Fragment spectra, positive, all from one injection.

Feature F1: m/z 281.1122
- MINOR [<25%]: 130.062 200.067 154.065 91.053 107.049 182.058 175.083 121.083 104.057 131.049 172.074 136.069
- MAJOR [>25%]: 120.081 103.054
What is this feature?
Level 3: C13H16N2O5 | [M+H]+ | Asp-Phe or isomer | NC(CC(=O)O)C(O)=NC(Cc1ccccc1)C(=O)O. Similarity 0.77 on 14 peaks. RT 135 s.

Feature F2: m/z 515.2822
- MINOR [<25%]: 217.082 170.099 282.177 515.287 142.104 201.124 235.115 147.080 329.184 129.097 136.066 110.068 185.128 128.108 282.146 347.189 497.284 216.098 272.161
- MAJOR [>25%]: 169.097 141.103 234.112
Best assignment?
Ion C22H39N6O8+, likely [M+H]+ of C22H38N6O8; structure open. Confidence 0.94. RT 146 s.

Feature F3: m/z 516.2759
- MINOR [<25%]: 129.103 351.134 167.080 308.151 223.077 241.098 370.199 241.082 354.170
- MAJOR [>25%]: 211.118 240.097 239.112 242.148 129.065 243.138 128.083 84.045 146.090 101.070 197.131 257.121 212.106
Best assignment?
Ion C21H38N7O8+, likely [M+H]+ of C21H37N7O8; structure open. Confidence 0.95. RT 150 s.
Ranked candidates for C21H37N7O8 [M+H]+: CC(C)CC(NC(=O)C(CCC(N)=O)NC(=O)C(CCC(N)=O)NC(=O)C(N)CCC(N)=O)C(=O)O (in silico) (0.09); CCC(C)C(NC(=O)C(CCC(N)=O)NC(=O)C(CCC(N)=O)NC(=O)C(N)CCC(N)=O)C(=O)O (in silico) (0.07); other (0.84)

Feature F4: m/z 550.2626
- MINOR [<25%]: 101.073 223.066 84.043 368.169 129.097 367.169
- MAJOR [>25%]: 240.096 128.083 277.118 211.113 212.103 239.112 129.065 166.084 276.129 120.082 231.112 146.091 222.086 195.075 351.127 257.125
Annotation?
Ion C24H36N7O8+, likely [M+H]+ of C24H35N7O8; structure open. Class: Polypeptides. Confidence 0.95. RT 163 s.
Ranked candidates for C24H35N7O8 [M+H]+: NC(=O)CCC(N)C(=O)NC(CCC(N)=O)C(=O)NC(CCC(N)=O)C(=O)NC(Cc1ccccc1)C(=O)O (in silico) (0.17); CC(NC(=O)CN)C(=O)NC(CCC(N)=O)C(=O)NC(CCC(N)=O)C(=O)NC(Cc1ccccc1)C(=O)O (in silico) (0.03); other (0.80)

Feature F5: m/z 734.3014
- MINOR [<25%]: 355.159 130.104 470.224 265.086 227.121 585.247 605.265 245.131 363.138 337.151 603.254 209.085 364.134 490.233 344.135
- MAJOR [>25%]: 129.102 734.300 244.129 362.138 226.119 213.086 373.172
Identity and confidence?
Ion C29H48N7O13S+, likely [M+H]+ of C29H47N7O13S; structure open. Confidence 0.93. RT 165 s.

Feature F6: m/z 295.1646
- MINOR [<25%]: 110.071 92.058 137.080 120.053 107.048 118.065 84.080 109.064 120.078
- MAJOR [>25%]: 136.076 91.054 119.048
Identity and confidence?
[M+H]+ of C15H22N2O4: H-Tyr-Leu-OH, CC(C)CC(NC(=O)C(N)Cc1ccc(O)cc1)C(=O)O, or an isomer much like it. Confidence 0.92. RT 174 s.
Ranked candidates for C15H22N2O4 [M+H]+: H-Tyr-Leu-OH, CC(C)CC(NC(=O)C(N)Cc1ccc(O)cc1)C(=O)O (0.39); H-Tyr-Ile-OH, CCC(C)C(NC(=O)C(N)Cc1ccc(O)cc1)C(=O)O (0.09); other (0.52)

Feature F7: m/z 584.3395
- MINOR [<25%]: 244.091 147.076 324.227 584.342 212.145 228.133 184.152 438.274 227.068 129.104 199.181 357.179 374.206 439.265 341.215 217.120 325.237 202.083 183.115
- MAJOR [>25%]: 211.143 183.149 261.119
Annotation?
Ion C26H46N7O8+, likely [M+H]+ of C26H45N7O8; structure open. Class: Polypeptides. Confidence 0.97. RT 180 s.

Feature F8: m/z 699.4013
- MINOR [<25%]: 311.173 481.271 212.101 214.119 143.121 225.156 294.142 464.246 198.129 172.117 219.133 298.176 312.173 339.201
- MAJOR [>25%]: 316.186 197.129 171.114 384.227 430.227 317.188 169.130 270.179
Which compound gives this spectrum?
Ion C31H55N8O10+, likely [M+H]+ of C31H54N8O10; structure open. Confidence 0.94. RT 183 s.

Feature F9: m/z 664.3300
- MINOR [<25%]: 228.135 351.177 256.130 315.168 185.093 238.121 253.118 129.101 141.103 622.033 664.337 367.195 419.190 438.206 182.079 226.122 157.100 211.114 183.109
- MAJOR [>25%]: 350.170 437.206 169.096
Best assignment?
Ion C30H46N7O10+, likely [M+H]+ of C30H45N7O10; structure open. Confidence 0.95. RT 184 s.

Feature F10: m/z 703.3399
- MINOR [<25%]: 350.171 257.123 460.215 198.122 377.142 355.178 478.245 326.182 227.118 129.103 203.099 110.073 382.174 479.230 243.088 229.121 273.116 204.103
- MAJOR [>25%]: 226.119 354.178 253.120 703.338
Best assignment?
Ion C32H47N8O10+, likely [M+H]+ of C32H46N8O10; structure open. Confidence 0.91. RT 190 s.
Ranked candidates for C32H46N8O10 [M+H]+: NC(=O)CCC(NC(=O)C1CCCN1)C(=O)NC(CCC(N)=O)C(=O)N1CCCC1C(=O)NC(CO)C(=O)NC(Cc1ccccc1)C(=O)O (in silico) (0.13); other (0.87)

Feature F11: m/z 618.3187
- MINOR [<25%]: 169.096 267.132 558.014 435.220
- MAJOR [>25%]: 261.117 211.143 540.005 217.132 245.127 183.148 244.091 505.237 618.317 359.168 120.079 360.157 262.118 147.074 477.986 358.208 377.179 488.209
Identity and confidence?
Ion C29H44N7O8+, likely [M+H]+ of C29H43N7O8; structure open. Confidence 0.98. RT 199 s.
Ranked candidates for C29H43N7O8 [M+H]+: CCC(C)C(N)C(=O)N1CCCC1C(=O)NC(Cc1ccccc1)C(=O)NC(CC(N)=O)C(=O)NC(CCC(N)=O)C(=O)O (in silico) (0.11); other (0.89)

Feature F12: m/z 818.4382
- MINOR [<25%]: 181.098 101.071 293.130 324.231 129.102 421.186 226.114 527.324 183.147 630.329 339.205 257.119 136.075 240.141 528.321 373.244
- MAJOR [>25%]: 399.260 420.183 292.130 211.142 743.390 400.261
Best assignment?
Ion C38H60N9O11+, likely [M+H]+ of C38H59N9O11; structure open. Confidence 0.92. RT 204 s.

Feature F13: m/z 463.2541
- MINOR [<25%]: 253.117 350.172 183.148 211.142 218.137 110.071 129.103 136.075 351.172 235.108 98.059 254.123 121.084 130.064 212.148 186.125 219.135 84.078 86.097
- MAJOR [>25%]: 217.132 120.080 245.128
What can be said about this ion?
Ion C23H35N4O6+, likely [M+H]+ of C23H34N4O6; structure open. Confidence 0.97. RT 208 s.
Ranked candidates for C23H34N4O6 [M+H]+: CC(C)CC(N)C(=O)N1CCCC1C(=O)NC(Cc1ccccc1)C(=O)NC(CO)C(=O)O (in silico) (0.11); CCC(C)C(N)C(=O)N1CCCC1C(=O)NC(Cc1ccccc1)C(=O)NC(CO)C(=O)O (in silico) (0.07); CCC(C)C(NC(=O)C1CCCN1C(=O)C(N)Cc1ccccc1)C(=O)NC(CO)C(=O)O (0.03); other (0.79)

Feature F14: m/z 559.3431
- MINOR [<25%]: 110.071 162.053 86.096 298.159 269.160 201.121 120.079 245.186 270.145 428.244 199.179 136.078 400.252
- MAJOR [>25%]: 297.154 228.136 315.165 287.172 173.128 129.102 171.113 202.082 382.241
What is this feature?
Ion C25H47N6O8+, likely [M+H]+ of C25H46N6O8; structure open. Confidence 0.93. RT 219 s.

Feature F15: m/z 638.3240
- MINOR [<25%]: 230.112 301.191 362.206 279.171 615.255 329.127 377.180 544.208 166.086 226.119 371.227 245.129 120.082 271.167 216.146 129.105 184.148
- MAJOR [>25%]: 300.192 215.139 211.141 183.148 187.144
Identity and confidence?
Formula C36H40FN7O3 ([M+H]+), rings plus double bonds: 20. No structure assigned. RT 233 s.

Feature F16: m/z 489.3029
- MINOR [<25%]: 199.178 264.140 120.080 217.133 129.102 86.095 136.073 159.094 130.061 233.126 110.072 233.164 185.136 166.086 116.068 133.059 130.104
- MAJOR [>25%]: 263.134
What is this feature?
Composition C26H41N4O5+; not identified further. Confidence 1.00. RT 249 s.

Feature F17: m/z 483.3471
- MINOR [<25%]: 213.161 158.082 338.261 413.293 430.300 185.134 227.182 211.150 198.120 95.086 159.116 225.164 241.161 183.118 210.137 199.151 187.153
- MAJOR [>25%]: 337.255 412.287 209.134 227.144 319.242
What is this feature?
[M+NH4]+ of C26H43NO6: glycocholic acid, CC(CCC(=O)NCC(=O)O)C1CCC2C3C(O)CC4CC(O)CCC4(C)C3CC(O)C12C, or an isomer much like it. Confidence 0.96. RT 297 s.
Ranked candidates for C26H43NO6 [M+NH4]+: glycocholic acid, CC(CCC(=O)NCC(=O)O)C1CCC2C3C(O)CC4CC(O)CCC4(C)C3CC(O)C12C (0.30); CC(CCC(=O)NCC(=O)O)C1CCC2C3(O)CCC4CC(O)CCC4(C)C3CC(O)C12C (0.07); other (0.63)

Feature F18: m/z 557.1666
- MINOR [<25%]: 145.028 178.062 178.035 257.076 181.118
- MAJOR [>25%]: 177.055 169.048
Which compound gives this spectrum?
Composition C28H29O12+; not identified further. Confidence 0.91. RT 318 s.

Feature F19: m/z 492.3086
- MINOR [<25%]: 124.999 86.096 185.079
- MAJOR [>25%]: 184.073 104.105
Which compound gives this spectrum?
LPC 16:2, C24H46NO7P, [M+H]+; lysophosphatidylcholine by its class-specific fragments. RT 356 s.

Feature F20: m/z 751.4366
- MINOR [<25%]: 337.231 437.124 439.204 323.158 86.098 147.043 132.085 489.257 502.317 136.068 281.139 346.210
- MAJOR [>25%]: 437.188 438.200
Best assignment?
C42H53F2N10O+ fits the precursor and fragments; [M+H]+ of C42H52F2N10O. Structure not assigned. RT 361 s.

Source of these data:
Species: Mus musculus
Acquired on: maXis
Study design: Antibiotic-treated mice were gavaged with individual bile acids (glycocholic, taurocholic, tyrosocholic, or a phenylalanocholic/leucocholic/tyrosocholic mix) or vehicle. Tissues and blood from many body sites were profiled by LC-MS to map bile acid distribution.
Sample: health: healthy; material: stomach; background: antibiotic treated (ampicillin, vancomycin, neomycin, metronidazole); treatment: gavage of Glycocholic acid; method: C18 reverse phase, ESI positive, maXis Impact HD; extract: methanol-water (7:3)
Dataset: Antibiotic Mice All Tissue
